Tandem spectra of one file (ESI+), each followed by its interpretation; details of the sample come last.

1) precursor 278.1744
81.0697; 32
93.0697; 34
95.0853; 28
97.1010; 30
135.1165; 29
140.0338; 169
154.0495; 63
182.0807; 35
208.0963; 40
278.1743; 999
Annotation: Likely formula C16H23NO3 ([M+H]+, ion C16H24NO3+). Elutes at 9.7 min.
Peaks: 278.1743 C16H24NO3+ precursor | 208.0963 C11H14NO3+ (C5H10 lost) | 182.0807 C9H12NO3+ (C7H12 lost) | 154.0495 C7H8NO3+ (C9H16 lost) | 140.0338 C6H6NO3+ (C10H18 lost) | 135.1165 C10H15+ (C6H9NO3 lost) | 97.1010 C7H13+ (C9H11NO3 lost) | 95.0853 C7H11+ (C9H13NO3 lost) | 93.0697 C7H9+ (C9H15NO3 lost) | 81.0697 C6H9+ (C10H15NO3 lost)
Possible structures for C16H23NO3 [M+H]+ (probability): Cordypyridone B, C=CC1(C)CC(C)CC(C)C1c1c(O)ccn(O)c1=O 0.33 | CC1CC(C)C2c3c(ccn(O)c3=O)OC(C)C2(C)C1 0.16 | C=CCC1CC(C)CC(C)C1c1c(O)ccn(O)c1=O 0.12 | Hypocrellutin A, CC1CC(C)C2c3c(ccn(O)c3=O)OC(C)(C1)C2C 0.10 | other 0.29

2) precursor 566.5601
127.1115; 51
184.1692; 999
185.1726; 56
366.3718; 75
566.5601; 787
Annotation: Likely formula C35H71N3O2 ([M+H]+, ion C35H72N3O2+). Likely class: Fatty Acyls. Elutes at 9.7 min.
Peaks: 566.5601 C35H72N3O2+ precursor | 366.3718 C24H48NO+ | 184.1692 C11H22NO+ | 127.1115 C8H15O+
Possible structures for C35H71N3O2 [M+H]+ (probability): CCCCCCCCCCCCCCCCCCCC(=O)NCCCCNCCCNC(=O)CCCCCCC (in silico) 0.14 | other 0.86

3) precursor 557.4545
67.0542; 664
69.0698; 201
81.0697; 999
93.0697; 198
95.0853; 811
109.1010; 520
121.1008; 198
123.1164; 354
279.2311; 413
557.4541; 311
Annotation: Composition C36H61O4+; not identified further. Elutes at 9.7 min.
Peaks: 557.4541 C36H61O4+ precursor | 279.2311 C18H31O2+ | 123.1164 C9H15+ | 109.1010 C8H13+ | 95.0853 C7H11+ | 93.0697 C7H9+ | 81.0697 C6H9+ | 69.0698 C5H9+ | 67.0542 C5H7+

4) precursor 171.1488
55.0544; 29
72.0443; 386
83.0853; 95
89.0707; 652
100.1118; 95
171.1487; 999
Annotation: Composition C9H19N2O+; not identified further. Elutes at 9.8 min.
Peaks: 171.1487 C9H19N2O+ precursor | 100.1118 C6H14N+ (C3H5NO lost) | 89.0707 C3H9N2O+ (C6H10 lost) | 83.0853 C6H11+ (C3H8N2O lost) | 72.0443 C3H6NO+ (C6H13N lost) | 55.0544 C4H7+ (C5H12N2O lost)

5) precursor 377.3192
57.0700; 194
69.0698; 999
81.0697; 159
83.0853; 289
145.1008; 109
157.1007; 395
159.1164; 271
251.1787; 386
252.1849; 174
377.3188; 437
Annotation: Composition C28H41+; not identified further. Elutes at 9.8 min.
Peaks: 377.3188 C28H41+ precursor | 251.1787 C19H23+ (C9H18 lost) | 159.1164 C12H15+ | 157.1007 C12H13+ | 145.1008 C11H13+ | 83.0853 C6H11+ | 81.0697 C6H9+ | 69.0698 C5H9+ | 57.0700 C4H9+

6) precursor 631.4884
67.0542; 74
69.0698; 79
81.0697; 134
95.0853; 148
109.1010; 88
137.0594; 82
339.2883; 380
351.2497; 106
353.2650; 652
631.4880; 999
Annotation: Likely formula C37H68O6 ([M+Na]+, ion C37H68NaO6+). Another ion of the same compound would help confirm this. Elutes at 9.8 min.
Peaks: 631.4880 C37H68NaO6+ precursor | 353.2650 C19H38NaO4+ | 351.2497 C19H36NaO4+ | 339.2883 C21H39O3+ | 137.0594 C8H9O2+ | 109.1010 C8H13+ | 95.0853 C7H11+ | 81.0697 C6H9+ | 69.0698 C5H9+ | 67.0542 C5H7+

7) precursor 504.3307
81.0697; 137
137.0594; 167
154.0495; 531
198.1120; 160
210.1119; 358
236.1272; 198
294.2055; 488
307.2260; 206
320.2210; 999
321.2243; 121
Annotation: Best ion formula, uncertain: C29H46NO6+. Elutes at 9.8 min.
Peaks: 320.2210 C19H30NO3+ (C10H16O3 lost) | 307.2260 C19H31O3+ (C10H15NO3 lost) | 294.2055 C17H28NO3+ | 236.1272 C13H18NO3+ | 210.1119 C11H16NO3+ | 198.1120 C10H16NO3+ | 154.0495 C7H8NO3+ | 137.0594 C8H9O2+ | 81.0697 C6H9+

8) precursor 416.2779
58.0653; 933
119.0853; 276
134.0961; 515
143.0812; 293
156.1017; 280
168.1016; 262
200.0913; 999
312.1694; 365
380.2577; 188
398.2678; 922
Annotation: Likely formula C25H37NO4 ([M+H]+, ion C25H38NO4+). Elutes at 9.8 min.
Peaks: 398.2678 C25H36NO3+ (H2O lost) | 380.2577 C25H34NO2+ (2 H2O lost) | 200.0913 C9H14NO4+ | 168.1016 C9H14NO2+ | 156.1017 C8H14NO2+ | 134.0961 C9H12N+ | 119.0853 C9H11+ | 58.0653 C3H8N+
Possible structures for C25H37NO4 [M+H]+ (probability): CC1CC(C)C2C(C=CC(C3(C)OC3C)C2C(=O)C2=C(O)C(C(C)C)N(C)C2=O)C1 0.27 | other 0.73

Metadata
Species: Alternaria
Instrument: Q Exactive
Time: 3 weeks
Material: fungal culture extract
Extract: ethyl acetate
Method: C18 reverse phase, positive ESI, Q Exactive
Dataset: Chemical and Genetic Fungal Diversity
Keywords: LCMS, ALTERNARIA
Repository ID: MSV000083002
